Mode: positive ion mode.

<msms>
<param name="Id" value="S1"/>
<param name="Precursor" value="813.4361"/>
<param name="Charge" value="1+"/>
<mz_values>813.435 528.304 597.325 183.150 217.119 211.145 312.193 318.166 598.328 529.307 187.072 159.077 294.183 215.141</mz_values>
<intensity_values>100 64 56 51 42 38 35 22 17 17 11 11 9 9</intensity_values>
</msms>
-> Likely formula C36H60N8O13 ([M+H]+, ion C36H61N8O13+). (p = 0.93). Elutes at 147 s.
Fragment ions: 159.077: C6H11N2O3+; 183.150: C10H19N2O+; 211.145: C11H19N2O2+; 215.141: C10H19N2O3+; 813.435: C36H61N8O13+ (precursor)

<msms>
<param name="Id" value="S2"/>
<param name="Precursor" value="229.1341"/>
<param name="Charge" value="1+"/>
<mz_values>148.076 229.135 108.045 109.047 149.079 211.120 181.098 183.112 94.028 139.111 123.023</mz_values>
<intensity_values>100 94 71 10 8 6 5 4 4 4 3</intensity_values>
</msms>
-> Likely formula C14H16N2O ([M+H]+, ion C14H17N2O+). (p = 0.97). Elutes at 183 s.
Fragment ions: 108.045: C6H6NO+; 148.076: C9H10NO+; 229.135: C14H17N2O+ (precursor)

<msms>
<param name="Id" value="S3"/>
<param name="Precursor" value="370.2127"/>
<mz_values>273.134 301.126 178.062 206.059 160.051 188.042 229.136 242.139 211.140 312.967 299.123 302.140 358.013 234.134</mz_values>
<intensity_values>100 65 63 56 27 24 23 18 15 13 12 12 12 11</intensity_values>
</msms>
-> Unknown. Elutes at 204 s.

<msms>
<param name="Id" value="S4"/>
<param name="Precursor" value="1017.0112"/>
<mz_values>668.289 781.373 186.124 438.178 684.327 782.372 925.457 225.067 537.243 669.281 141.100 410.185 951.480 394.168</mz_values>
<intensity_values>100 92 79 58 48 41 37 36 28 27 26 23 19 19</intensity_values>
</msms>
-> Unassigned. Elutes at 243 s.

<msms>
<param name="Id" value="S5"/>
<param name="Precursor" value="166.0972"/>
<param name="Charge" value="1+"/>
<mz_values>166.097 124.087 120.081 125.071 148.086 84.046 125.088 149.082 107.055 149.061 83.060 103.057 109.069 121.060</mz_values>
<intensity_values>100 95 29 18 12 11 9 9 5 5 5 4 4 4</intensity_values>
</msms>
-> Likely formula C8H11N3O ([M+H]+, ion C8H12N3O+). (p = 0.94). Elutes at 494 s.
Fragment ions: 83.060: C4H7N2+; 124.087: C6H10N3+; 125.071: C6H9N2O+; 148.086: C8H10N3+; 166.097: C8H12N3O+ (precursor)
Chance of each structure for C8H11N3O [M+H]+: N-(2,5-dimethylpyrimidin-4-yl)acetamide, CC(=O)Nc1nc(C)ncc1C (in silico): 8%; N-(4,6-dimethylpyrimidin-2-yl)acetamide, CC(=O)Nc1nc(C)cc(C)n1: 3%; something else: 89%

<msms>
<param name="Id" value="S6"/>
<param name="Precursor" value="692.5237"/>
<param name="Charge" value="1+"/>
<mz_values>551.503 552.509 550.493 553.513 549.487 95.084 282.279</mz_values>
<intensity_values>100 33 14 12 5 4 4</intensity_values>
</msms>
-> [M+H]+ of PE 32:0, C37H74NO8P (rule-based lipid annotation). Elutes at 500 s.
Fragment ions: 282.279: C18H36NO+; 549.487: C35H65O4+; 550.493: C31H69NO4P+; 551.503: C35H67O4+

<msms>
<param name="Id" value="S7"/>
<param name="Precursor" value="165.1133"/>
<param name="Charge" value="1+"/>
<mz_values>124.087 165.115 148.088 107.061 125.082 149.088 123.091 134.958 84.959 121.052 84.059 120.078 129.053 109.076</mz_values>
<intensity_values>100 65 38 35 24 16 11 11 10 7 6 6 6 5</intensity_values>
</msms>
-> Composition C8H13N4+; not identified further. (p = 1.00). Elutes at 602 s.
Fragment ions: 107.061: C6H7N2+; 109.076: C6H9N2+; 123.091: C7H11N2+; 124.087: C6H10N3+; 125.082: C5H9N4+; 148.088: C8H10N3+; 165.115: C8H13N4+ (precursor)

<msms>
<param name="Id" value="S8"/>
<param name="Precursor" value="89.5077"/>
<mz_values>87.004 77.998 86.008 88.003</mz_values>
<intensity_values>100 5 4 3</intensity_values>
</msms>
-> Not annotated. Elutes at 611 s.

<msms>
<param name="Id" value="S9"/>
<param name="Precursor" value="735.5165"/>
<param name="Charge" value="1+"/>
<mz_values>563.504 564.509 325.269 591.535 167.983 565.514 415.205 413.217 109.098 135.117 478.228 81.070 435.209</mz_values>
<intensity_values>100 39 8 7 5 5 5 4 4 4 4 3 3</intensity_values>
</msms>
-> Likely formula C39H75O10P ([M+H]+, ion C39H76O10P+). Likely class: Glycerophospholipids. (p = 0.92). Elutes at 710 s.
Fragment ions: 563.504: C36H67O4+; 591.535: C38H71O4+

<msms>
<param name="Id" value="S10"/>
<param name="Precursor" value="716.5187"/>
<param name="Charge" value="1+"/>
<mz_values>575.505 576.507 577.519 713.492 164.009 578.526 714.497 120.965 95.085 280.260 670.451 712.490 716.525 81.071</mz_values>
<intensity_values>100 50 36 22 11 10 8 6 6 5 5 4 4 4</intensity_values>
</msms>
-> Composition C39H75NO8P+; not identified further. Likely class: Glycerophospholipids. (p = 1.00). Elutes at 717 s.
Fragment ions: 81.071: C6H9+; 95.085: C7H11+; 575.505: C37H67O4+; 577.519: C37H69O4+; 716.525: C39H75NO8P+ (precursor)

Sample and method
Organism: Escherichia coli
Acquired on: maXis 4G
Preparation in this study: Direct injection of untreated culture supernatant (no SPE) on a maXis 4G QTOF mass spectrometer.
Sample: material: culture supernatant; setting: American Gut bloom isolates; extract: untreated, no SPE; method: direct injection, maXis 4G
Title: AMG Bloom Attack untreated supernatant
Repository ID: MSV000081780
